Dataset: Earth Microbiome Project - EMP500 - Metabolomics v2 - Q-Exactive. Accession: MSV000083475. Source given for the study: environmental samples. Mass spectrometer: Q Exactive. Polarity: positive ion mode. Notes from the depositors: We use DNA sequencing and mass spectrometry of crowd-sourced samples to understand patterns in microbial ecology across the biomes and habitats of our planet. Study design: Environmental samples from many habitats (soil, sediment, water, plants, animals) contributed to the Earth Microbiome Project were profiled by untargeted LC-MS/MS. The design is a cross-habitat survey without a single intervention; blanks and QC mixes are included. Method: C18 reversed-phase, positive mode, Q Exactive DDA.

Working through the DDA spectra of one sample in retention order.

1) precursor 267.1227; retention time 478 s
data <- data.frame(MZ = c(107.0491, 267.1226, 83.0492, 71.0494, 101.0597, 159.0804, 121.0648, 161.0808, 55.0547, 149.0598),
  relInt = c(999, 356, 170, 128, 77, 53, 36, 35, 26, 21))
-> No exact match. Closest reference: Phomopsolid B, CC=C(C)C(=O)OC1C=CC(=O)OC1C=CC(O)C(C)O ([M+H-H2O]+ 279.1227), shifted by -12.0000 (-C). Ion formula C14H19O5+. Treat the relationship as a lead only.
Annotated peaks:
m/z 55.0547 C4H7+
m/z 71.0494 C4H7O+
m/z 83.0492 C5H7O+
m/z 101.0597 C5H9O2+
m/z 107.0491 C7H7O+
m/z 121.0648 C8H9O+
m/z 149.0598 C9H9O2+
m/z 267.1226 C14H19O5+ (precursor)

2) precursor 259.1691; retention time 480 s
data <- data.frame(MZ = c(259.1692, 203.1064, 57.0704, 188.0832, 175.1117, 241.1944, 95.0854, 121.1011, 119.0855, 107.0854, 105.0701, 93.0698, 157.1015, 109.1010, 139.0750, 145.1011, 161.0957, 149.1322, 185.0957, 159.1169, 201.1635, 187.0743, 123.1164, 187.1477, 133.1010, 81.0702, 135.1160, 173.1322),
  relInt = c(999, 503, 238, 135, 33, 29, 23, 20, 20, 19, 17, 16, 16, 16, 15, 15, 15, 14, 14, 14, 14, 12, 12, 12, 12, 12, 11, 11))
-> Composition C17H23O2+; not identified further. Confidence 0.99.
Annotated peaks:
m/z 57.0704 C4H9+
m/z 95.0854 C7H11+
m/z 175.1117 C12H15O+
m/z 188.0832 C12H12O2+•
m/z 203.1064 C13H15O2+
m/z 259.1692 C17H23O2+ (precursor)

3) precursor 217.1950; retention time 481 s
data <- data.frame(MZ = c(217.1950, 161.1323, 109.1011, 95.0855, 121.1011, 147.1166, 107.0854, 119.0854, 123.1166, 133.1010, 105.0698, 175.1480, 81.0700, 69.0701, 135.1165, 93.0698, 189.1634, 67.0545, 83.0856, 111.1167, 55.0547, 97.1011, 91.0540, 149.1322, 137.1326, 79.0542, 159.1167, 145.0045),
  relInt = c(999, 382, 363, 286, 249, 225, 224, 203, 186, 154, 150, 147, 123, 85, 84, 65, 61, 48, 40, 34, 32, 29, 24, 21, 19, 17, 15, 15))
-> Composition C16H25+; not identified further. Confidence 1.00.
Annotated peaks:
m/z 55.0547 C4H7+
m/z 67.0545 C5H7+
m/z 69.0701 C5H9+
m/z 79.0542 C6H7+
m/z 81.0700 C6H9+
m/z 83.0856 C6H11+
m/z 91.0540 C7H7+
m/z 93.0698 C7H9+
m/z 95.0855 C7H11+
m/z 97.1011 C7H13+
m/z 105.0698 C8H9+
m/z 107.0854 C8H11+
m/z 109.1011 C8H13+
m/z 111.1167 C8H15+
m/z 119.0854 C9H11+
m/z 123.1166 C9H15+
m/z 133.1010 C10H13+
m/z 135.1165 C10H15+
m/z 137.1326 C10H17+
m/z 147.1166 C11H15+
m/z 149.1322 C11H17+
m/z 161.1323 C12H17+
m/z 175.1480 C13H19+
m/z 189.1634 C14H21+
m/z 217.1950 C16H25+ (precursor)

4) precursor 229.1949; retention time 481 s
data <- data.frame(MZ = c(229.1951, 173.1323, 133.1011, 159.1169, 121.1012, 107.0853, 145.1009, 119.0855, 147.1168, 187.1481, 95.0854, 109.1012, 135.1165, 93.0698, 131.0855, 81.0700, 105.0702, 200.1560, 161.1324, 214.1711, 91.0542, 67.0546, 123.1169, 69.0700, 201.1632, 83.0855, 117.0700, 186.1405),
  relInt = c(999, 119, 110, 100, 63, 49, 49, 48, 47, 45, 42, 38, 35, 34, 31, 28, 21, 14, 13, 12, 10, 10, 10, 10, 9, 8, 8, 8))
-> Composition C17H25+; not identified further. Confidence 0.99.
Annotated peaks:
m/z 67.0546 C5H7+
m/z 69.0700 C5H9+
m/z 81.0700 C6H9+
m/z 83.0855 C6H11+
m/z 91.0542 C7H7+
m/z 93.0698 C7H9+
m/z 95.0854 C7H11+
m/z 105.0702 C8H9+
m/z 107.0853 C8H11+
m/z 109.1012 C8H13+
m/z 117.0700 C9H9+
m/z 119.0855 C9H11+
m/z 123.1169 C9H15+
m/z 131.0855 C10H11+
m/z 133.1011 C10H13+
m/z 135.1165 C10H15+
m/z 145.1009 C11H13+
m/z 147.1168 C11H15+
m/z 159.1169 C12H15+
m/z 161.1324 C12H17+
m/z 173.1323 C13H17+
m/z 187.1481 C14H19+
m/z 200.1560 C15H20+•
m/z 201.1632 C15H21+
m/z 214.1711 C16H22+•
m/z 229.1951 C17H25+ (precursor)

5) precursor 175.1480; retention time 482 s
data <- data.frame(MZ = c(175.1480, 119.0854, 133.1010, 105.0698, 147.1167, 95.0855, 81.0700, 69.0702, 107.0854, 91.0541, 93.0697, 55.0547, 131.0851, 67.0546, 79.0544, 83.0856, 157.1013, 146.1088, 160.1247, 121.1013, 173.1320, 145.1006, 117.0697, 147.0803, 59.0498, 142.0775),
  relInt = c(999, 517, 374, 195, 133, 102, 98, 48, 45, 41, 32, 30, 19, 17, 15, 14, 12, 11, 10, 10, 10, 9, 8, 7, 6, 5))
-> Composition C13H19+; not identified further. Confidence 1.00.
Annotated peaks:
m/z 55.0547 C4H7+
m/z 69.0702 C5H9+
m/z 81.0700 C6H9+
m/z 91.0541 C7H7+
m/z 93.0697 C7H9+
m/z 95.0855 C7H11+
m/z 105.0698 C8H9+
m/z 107.0854 C8H11+
m/z 119.0854 C9H11+
m/z 133.1010 C10H13+
m/z 147.1167 C11H15+
m/z 175.1480 C13H19+ (precursor)

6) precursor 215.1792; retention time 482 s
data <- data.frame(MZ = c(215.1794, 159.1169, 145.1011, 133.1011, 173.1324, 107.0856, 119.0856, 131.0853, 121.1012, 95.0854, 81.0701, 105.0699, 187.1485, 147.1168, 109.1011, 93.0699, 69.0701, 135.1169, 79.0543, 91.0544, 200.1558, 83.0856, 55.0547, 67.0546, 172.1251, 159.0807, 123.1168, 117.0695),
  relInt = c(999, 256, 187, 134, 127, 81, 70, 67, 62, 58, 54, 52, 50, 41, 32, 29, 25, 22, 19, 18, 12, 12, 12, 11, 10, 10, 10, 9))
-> Composition C16H23+; not identified further. Confidence 1.00.
Annotated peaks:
m/z 55.0547 C4H7+
m/z 67.0546 C5H7+
m/z 69.0701 C5H9+
m/z 79.0543 C6H7+
m/z 81.0701 C6H9+
m/z 83.0856 C6H11+
m/z 91.0544 C7H7+
m/z 93.0699 C7H9+
m/z 95.0854 C7H11+
m/z 105.0699 C8H9+
m/z 107.0856 C8H11+
m/z 109.1011 C8H13+
m/z 119.0856 C9H11+
m/z 131.0853 C10H11+
m/z 133.1011 C10H13+
m/z 135.1169 C10H15+
m/z 145.1011 C11H13+
m/z 147.1168 C11H15+
m/z 159.1169 C12H15+
m/z 173.1324 C13H17+
m/z 187.1485 C14H19+
m/z 215.1794 C16H23+ (precursor)

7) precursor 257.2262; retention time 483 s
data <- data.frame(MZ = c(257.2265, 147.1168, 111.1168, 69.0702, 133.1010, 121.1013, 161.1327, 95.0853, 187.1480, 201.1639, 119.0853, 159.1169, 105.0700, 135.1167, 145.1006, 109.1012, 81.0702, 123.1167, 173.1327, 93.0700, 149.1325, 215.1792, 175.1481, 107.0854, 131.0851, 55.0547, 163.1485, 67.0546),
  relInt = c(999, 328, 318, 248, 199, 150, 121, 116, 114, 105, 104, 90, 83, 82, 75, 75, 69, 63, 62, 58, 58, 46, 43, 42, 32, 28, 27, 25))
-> Composition C19H29+; not identified further. Confidence 1.00.
Annotated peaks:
m/z 55.0547 C4H7+
m/z 67.0546 C5H7+
m/z 69.0702 C5H9+
m/z 81.0702 C6H9+
m/z 93.0700 C7H9+
m/z 95.0853 C7H11+
m/z 105.0700 C8H9+
m/z 107.0854 C8H11+
m/z 109.1012 C8H13+
m/z 111.1168 C8H15+
m/z 119.0853 C9H11+
m/z 123.1167 C9H15+
m/z 131.0851 C10H11+
m/z 133.1010 C10H13+
m/z 135.1167 C10H15+
m/z 145.1006 C11H13+
m/z 147.1168 C11H15+
m/z 149.1325 C11H17+
m/z 159.1169 C12H15+
m/z 161.1327 C12H17+
m/z 163.1485 C12H19+
m/z 173.1327 C13H17+
m/z 175.1481 C13H19+
m/z 187.1480 C14H19+
m/z 201.1639 C15H21+
m/z 215.1792 C16H23+
m/z 257.2265 C19H29+ (precursor)

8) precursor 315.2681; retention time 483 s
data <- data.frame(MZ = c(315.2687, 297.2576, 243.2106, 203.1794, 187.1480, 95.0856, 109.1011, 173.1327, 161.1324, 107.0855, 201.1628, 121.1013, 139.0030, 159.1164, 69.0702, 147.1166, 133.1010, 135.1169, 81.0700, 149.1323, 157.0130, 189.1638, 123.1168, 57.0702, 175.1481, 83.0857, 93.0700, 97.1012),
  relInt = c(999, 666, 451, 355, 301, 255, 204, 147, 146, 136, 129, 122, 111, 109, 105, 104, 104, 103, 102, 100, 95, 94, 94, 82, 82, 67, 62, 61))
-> Composition C22H35O+; not identified further. Likely class: Steroids and steroid derivatives. Confidence 1.00.
Annotated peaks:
m/z 57.0702 C4H9+
m/z 69.0702 C5H9+
m/z 81.0700 C6H9+
m/z 83.0857 C6H11+
m/z 93.0700 C7H9+
m/z 95.0856 C7H11+
m/z 97.1012 C7H13+
m/z 107.0855 C8H11+
m/z 109.1011 C8H13+
m/z 123.1168 C9H15+
m/z 133.1010 C10H13+
m/z 135.1169 C10H15+
m/z 147.1166 C11H15+
m/z 149.1323 C11H17+
m/z 159.1164 C12H15+
m/z 161.1324 C12H17+
m/z 173.1327 C13H17+
m/z 175.1481 C13H19+
m/z 187.1480 C14H19+
m/z 189.1638 C14H21+
m/z 201.1628 C15H21+
m/z 203.1794 C15H23+
m/z 243.2106 C18H27+
m/z 297.2576 C22H33+
m/z 315.2687 C22H35O+ (precursor)

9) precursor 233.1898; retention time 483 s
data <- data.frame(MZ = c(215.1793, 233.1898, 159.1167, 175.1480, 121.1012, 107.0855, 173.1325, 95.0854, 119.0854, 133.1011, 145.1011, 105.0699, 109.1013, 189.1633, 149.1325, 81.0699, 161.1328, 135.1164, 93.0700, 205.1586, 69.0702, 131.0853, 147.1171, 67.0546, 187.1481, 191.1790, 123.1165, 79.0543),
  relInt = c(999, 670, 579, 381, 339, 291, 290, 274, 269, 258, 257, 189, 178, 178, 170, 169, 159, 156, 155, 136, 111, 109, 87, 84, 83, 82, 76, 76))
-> Composition C16H25O+; not identified further. Confidence 1.00.
Annotated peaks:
m/z 67.0546 C5H7+
m/z 69.0702 C5H9+
m/z 79.0543 C6H7+
m/z 81.0699 C6H9+
m/z 93.0700 C7H9+
m/z 95.0854 C7H11+
m/z 105.0699 C8H9+
m/z 107.0855 C8H11+
m/z 109.1013 C8H13+
m/z 119.0854 C9H11+
m/z 123.1165 C9H15+
m/z 131.0853 C10H11+
m/z 133.1011 C10H13+
m/z 135.1164 C10H15+
m/z 145.1011 C11H13+
m/z 147.1171 C11H15+
m/z 149.1325 C11H17+
m/z 159.1167 C12H15+
m/z 161.1328 C12H17+
m/z 173.1325 C13H17+
m/z 175.1480 C13H19+
m/z 187.1481 C14H19+
m/z 189.1633 C14H21+
m/z 191.1790 C14H23+
m/z 205.1586 C14H21O+
m/z 215.1793 C16H23+
m/z 233.1898 C16H25O+ (precursor)

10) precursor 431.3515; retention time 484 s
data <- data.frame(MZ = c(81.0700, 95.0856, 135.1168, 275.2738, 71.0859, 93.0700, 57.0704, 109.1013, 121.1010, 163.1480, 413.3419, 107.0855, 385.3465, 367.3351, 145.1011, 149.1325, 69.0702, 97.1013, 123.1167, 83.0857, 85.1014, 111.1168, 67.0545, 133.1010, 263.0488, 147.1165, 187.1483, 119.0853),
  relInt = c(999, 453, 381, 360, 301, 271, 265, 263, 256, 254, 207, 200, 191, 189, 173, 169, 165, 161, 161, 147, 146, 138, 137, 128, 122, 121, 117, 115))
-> Composition C28H47O3+; not identified further. Confidence 1.00.
Annotated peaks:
m/z 57.0704 C4H9+
m/z 67.0545 C5H7+
m/z 69.0702 C5H9+
m/z 71.0859 C5H11+
m/z 81.0700 C6H9+
m/z 83.0857 C6H11+
m/z 85.1014 C6H13+
m/z 93.0700 C7H9+
m/z 95.0856 C7H11+
m/z 97.1013 C7H13+
m/z 107.0855 C8H11+
m/z 109.1013 C8H13+
m/z 111.1168 C8H15+
m/z 119.0853 C9H11+
m/z 123.1167 C9H15+
m/z 133.1010 C10H13+
m/z 135.1168 C10H15+
m/z 145.1011 C11H13+
m/z 147.1165 C11H15+
m/z 149.1325 C11H17+
m/z 163.1480 C12H19+
m/z 187.1483 C14H19+
m/z 275.2738 C20H35+
m/z 367.3351 C27H43+
m/z 385.3465 C27H45O+
m/z 413.3419 C28H45O2+

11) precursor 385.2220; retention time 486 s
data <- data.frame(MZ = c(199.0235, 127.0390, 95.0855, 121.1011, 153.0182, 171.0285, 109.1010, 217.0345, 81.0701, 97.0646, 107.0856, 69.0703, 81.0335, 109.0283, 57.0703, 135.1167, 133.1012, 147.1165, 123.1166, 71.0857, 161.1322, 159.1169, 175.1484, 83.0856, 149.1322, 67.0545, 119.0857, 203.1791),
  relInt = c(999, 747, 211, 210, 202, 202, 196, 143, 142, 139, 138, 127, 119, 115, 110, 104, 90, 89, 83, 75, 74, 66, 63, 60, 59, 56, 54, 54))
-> Composition C20H33O7+; not identified further. Confidence 0.96.
Annotated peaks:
m/z 57.0703 C4H9+
m/z 67.0545 C5H7+
m/z 69.0703 C5H9+
m/z 71.0857 C5H11+
m/z 81.0335 C5H5O+
m/z 81.0701 C6H9+
m/z 83.0856 C6H11+
m/z 95.0855 C7H11+
m/z 97.0646 C6H9O+
m/z 107.0856 C8H11+
m/z 109.0283 C6H5O2+
m/z 109.1010 C8H13+
m/z 119.0857 C9H11+
m/z 123.1166 C9H15+
m/z 127.0390 C6H7O3+
m/z 133.1012 C10H13+
m/z 135.1167 C10H15+
m/z 147.1165 C11H15+
m/z 149.1322 C11H17+
m/z 153.0182 C7H5O4+
m/z 159.1169 C12H15+
m/z 161.1322 C12H17+
m/z 171.0285 C7H7O5+
m/z 175.1484 C13H19+
m/z 199.0235 C8H7O6+
m/z 203.1791 C15H23+
m/z 217.0345 C8H9O7+

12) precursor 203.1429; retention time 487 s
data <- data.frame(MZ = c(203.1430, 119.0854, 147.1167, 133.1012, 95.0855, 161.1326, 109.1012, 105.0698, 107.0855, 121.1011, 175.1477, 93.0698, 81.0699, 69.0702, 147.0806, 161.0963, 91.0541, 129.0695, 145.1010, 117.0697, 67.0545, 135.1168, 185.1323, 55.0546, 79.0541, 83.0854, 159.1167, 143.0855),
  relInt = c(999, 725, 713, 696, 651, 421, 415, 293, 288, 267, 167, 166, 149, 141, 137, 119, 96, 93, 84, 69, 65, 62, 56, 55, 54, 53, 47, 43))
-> Composition C14H19O+; not identified further. Confidence 1.00.
Annotated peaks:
m/z 55.0546 C4H7+
m/z 67.0545 C5H7+
m/z 69.0702 C5H9+
m/z 79.0541 C6H7+
m/z 81.0699 C6H9+
m/z 83.0854 C6H11+
m/z 91.0541 C7H7+
m/z 93.0698 C7H9+
m/z 95.0855 C7H11+
m/z 105.0698 C8H9+
m/z 107.0855 C8H11+
m/z 109.1012 C8H13+
m/z 117.0697 C9H9+
m/z 119.0854 C9H11+
m/z 129.0695 C10H9+
m/z 133.1012 C10H13+
m/z 135.1168 C10H15+
m/z 143.0855 C11H11+
m/z 145.1010 C11H13+
m/z 147.0806 C10H11O+
m/z 147.1167 C11H15+
m/z 159.1167 C12H15+
m/z 161.0963 C11H13O+
m/z 161.1326 C12H17+
m/z 175.1477 C13H19+
m/z 185.1323 C14H17+
m/z 203.1430 C14H19O+ (precursor)

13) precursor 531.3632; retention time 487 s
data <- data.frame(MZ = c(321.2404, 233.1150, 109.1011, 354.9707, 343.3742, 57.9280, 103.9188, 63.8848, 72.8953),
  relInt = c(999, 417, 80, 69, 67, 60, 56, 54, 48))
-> Unassigned.

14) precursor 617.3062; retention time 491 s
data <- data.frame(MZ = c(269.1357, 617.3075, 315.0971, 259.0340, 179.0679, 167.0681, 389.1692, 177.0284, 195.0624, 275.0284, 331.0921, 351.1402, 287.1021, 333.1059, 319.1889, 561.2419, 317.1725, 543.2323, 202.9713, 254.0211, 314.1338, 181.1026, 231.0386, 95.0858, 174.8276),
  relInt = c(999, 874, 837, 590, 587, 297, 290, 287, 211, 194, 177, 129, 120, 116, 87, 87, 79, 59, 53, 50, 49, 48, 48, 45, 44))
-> No annotation.

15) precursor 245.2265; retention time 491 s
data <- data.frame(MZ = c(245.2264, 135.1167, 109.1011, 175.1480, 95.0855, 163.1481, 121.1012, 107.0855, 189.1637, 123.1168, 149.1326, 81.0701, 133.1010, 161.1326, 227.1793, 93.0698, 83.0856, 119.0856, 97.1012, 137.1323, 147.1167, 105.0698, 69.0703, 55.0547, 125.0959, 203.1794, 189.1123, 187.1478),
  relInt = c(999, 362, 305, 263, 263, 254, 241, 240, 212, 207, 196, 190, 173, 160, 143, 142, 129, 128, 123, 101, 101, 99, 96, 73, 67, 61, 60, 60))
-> Composition C18H29+; not identified further. Confidence 1.00.
Annotated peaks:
m/z 55.0547 C4H7+
m/z 69.0703 C5H9+
m/z 81.0701 C6H9+
m/z 83.0856 C6H11+
m/z 93.0698 C7H9+
m/z 95.0855 C7H11+
m/z 97.1012 C7H13+
m/z 105.0698 C8H9+
m/z 107.0855 C8H11+
m/z 109.1011 C8H13+
m/z 119.0856 C9H11+
m/z 123.1168 C9H15+
m/z 133.1010 C10H13+
m/z 135.1167 C10H15+
m/z 137.1323 C10H17+
m/z 147.1167 C11H15+
m/z 149.1326 C11H17+
m/z 161.1326 C12H17+
m/z 163.1481 C12H19+
m/z 175.1480 C13H19+
m/z 187.1478 C14H19+
m/z 189.1637 C14H21+
m/z 203.1794 C15H23+
m/z 245.2264 C18H29+ (precursor)

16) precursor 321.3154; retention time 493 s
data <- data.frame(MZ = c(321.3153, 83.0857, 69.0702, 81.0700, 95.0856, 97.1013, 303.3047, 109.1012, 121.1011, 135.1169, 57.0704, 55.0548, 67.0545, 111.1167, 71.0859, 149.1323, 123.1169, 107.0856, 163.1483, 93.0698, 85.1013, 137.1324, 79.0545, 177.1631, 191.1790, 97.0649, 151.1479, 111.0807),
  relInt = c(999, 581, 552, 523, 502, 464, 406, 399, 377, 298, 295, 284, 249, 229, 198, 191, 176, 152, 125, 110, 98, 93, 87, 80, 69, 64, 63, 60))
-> Composition C22H41O+; not identified further. Likely class: Fatty Acyls. Confidence 1.00.
Annotated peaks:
m/z 55.0548 C4H7+
m/z 57.0704 C4H9+
m/z 67.0545 C5H7+
m/z 69.0702 C5H9+
m/z 71.0859 C5H11+
m/z 79.0545 C6H7+
m/z 81.0700 C6H9+
m/z 83.0857 C6H11+
m/z 85.1013 C6H13+
m/z 93.0698 C7H9+
m/z 95.0856 C7H11+
m/z 97.0649 C6H9O+
m/z 97.1013 C7H13+
m/z 107.0856 C8H11+
m/z 109.1012 C8H13+
m/z 111.0807 C7H11O+
m/z 111.1167 C8H15+
m/z 123.1169 C9H15+
m/z 135.1169 C10H15+
m/z 137.1324 C10H17+
m/z 149.1323 C11H17+
m/z 151.1479 C11H19+
m/z 163.1483 C12H19+
m/z 177.1631 C13H21+
m/z 191.1790 C14H23+
m/z 303.3047 C22H39+
m/z 321.3153 C22H41O+ (precursor)

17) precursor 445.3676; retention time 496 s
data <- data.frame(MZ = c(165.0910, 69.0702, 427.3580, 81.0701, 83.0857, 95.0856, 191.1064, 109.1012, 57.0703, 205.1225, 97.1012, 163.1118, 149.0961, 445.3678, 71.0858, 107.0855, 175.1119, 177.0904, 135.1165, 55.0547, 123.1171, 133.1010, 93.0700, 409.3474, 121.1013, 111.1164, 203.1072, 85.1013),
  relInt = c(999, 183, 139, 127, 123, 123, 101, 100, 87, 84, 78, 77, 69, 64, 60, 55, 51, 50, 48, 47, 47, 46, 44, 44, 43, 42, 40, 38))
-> Composition C29H49O3+; not identified further. Likely class: Prenol lipids. Confidence 1.00.
Annotated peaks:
m/z 55.0547 C4H7+
m/z 57.0703 C4H9+
m/z 69.0702 C5H9+
m/z 71.0858 C5H11+
m/z 81.0701 C6H9+
m/z 83.0857 C6H11+
m/z 93.0700 C7H9+
m/z 95.0856 C7H11+
m/z 97.1012 C7H13+
m/z 107.0855 C8H11+
m/z 109.1012 C8H13+
m/z 111.1164 C8H15+
m/z 123.1171 C9H15+
m/z 133.1010 C10H13+
m/z 135.1165 C10H15+
m/z 149.0961 C10H13O+
m/z 163.1118 C11H15O+
m/z 165.0910 C10H13O2+
m/z 175.1119 C12H15O+
m/z 177.0904 C11H13O2+
m/z 191.1064 C12H15O2+
m/z 205.1225 C13H17O2+
m/z 409.3474 C29H45O+
m/z 427.3580 C29H47O2+
m/z 445.3678 C29H49O3+ (precursor)

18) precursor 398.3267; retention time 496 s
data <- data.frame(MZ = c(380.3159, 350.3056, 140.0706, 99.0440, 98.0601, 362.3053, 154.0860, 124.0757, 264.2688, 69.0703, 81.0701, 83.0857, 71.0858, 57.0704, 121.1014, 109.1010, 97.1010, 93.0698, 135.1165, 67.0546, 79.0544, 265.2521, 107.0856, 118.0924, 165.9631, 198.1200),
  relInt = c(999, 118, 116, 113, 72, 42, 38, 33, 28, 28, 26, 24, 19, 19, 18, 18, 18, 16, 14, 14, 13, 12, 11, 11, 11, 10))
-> Composition C23H44NO4+; not identified further. Confidence 0.99.
Annotated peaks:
m/z 98.0601 C5H8NO+
m/z 99.0440 C5H7O2+
m/z 140.0706 C7H10NO2+
m/z 350.3056 C22H40NO2+
m/z 362.3053 C23H40NO2+
m/z 380.3159 C23H42NO3+

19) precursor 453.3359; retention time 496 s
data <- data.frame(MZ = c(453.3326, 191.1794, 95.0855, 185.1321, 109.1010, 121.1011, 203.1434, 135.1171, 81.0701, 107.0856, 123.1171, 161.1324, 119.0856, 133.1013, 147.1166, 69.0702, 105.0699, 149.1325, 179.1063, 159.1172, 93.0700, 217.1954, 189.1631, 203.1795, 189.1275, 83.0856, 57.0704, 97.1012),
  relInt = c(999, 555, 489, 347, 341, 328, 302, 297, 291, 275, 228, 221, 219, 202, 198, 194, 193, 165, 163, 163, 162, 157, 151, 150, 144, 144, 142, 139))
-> Unassigned.

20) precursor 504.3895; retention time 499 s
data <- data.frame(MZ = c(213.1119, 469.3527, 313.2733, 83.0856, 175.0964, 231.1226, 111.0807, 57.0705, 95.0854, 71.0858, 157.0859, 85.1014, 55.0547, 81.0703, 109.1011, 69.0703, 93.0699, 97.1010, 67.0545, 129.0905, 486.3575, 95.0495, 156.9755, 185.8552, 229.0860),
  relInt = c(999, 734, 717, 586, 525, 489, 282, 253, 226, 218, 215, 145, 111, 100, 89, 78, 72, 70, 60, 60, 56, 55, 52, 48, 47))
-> C27H54NO7+; most likely C27H50O7 as [M+NH4]+. No structure assigned. Likely class: Glycerolipids. Confidence 0.99.
Annotated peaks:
m/z 55.0547 C4H7+
m/z 57.0705 C4H9+
m/z 67.0545 C5H7+
m/z 69.0703 C5H9+
m/z 71.0858 C5H11+
m/z 81.0703 C6H9+
m/z 83.0856 C6H11+
m/z 85.1014 C6H13+
m/z 93.0699 C7H9+
m/z 95.0495 C6H7O+
m/z 95.0854 C7H11+
m/z 97.1010 C7H13+
m/z 109.1011 C8H13+
m/z 111.0807 C7H11O+
m/z 129.0905 C7H13O2+
m/z 157.0859 C8H13O3+
m/z 175.0964 C8H15O4+
m/z 213.1119 C11H17O4+
m/z 231.1226 C11H19O5+
m/z 313.2733 C19H37O3+
m/z 469.3527 C27H49O6+

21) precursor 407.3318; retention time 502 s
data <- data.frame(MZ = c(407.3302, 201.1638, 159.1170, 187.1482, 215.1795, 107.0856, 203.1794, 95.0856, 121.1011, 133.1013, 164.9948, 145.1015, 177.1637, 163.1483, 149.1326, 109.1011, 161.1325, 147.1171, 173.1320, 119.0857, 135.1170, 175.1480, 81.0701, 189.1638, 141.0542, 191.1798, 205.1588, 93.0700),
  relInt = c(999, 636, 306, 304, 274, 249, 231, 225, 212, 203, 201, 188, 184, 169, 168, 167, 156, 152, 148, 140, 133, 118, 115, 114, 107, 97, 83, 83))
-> Composition C29H43O+; not identified further. Confidence 0.97.
Annotated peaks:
m/z 81.0701 C6H9+
m/z 93.0700 C7H9+
m/z 95.0856 C7H11+
m/z 107.0856 C8H11+
m/z 109.1011 C8H13+
m/z 119.0857 C9H11+
m/z 133.1013 C10H13+
m/z 135.1170 C10H15+
m/z 145.1015 C11H13+
m/z 147.1171 C11H15+
m/z 149.1326 C11H17+
m/z 159.1170 C12H15+
m/z 161.1325 C12H17+
m/z 163.1483 C12H19+
m/z 173.1320 C13H17+
m/z 175.1480 C13H19+
m/z 177.1637 C13H21+
m/z 187.1482 C14H19+
m/z 189.1638 C14H21+
m/z 191.1798 C14H23+
m/z 201.1638 C15H21+
m/z 203.1794 C15H23+
m/z 205.1588 C14H21O+
m/z 215.1795 C16H23+
m/z 407.3302 C29H43O+ (precursor)

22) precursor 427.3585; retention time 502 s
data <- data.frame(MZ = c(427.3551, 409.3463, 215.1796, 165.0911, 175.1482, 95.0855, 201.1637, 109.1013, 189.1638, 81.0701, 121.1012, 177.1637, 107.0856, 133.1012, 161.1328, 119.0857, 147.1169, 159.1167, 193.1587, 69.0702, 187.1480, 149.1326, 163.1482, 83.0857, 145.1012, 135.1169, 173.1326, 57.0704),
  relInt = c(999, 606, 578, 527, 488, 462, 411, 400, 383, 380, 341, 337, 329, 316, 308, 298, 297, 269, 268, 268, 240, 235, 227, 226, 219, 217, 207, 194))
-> Composition C29H47O2+; not identified further. Confidence 0.99.
Annotated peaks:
m/z 57.0704 C4H9+
m/z 69.0702 C5H9+
m/z 81.0701 C6H9+
m/z 83.0857 C6H11+
m/z 95.0855 C7H11+
m/z 107.0856 C8H11+
m/z 109.1013 C8H13+
m/z 119.0857 C9H11+
m/z 133.1012 C10H13+
m/z 135.1169 C10H15+
m/z 145.1012 C11H13+
m/z 147.1169 C11H15+
m/z 149.1326 C11H17+
m/z 159.1167 C12H15+
m/z 161.1328 C12H17+
m/z 163.1482 C12H19+
m/z 165.0911 C10H13O2+
m/z 173.1326 C13H17+
m/z 175.1482 C13H19+
m/z 177.1637 C13H21+
m/z 187.1480 C14H19+
m/z 189.1638 C14H21+
m/z 193.1587 C13H21O+
m/z 201.1637 C15H21+
m/z 215.1796 C16H23+
m/z 409.3463 C29H45O+
m/z 427.3551 C29H47O2+ (precursor)
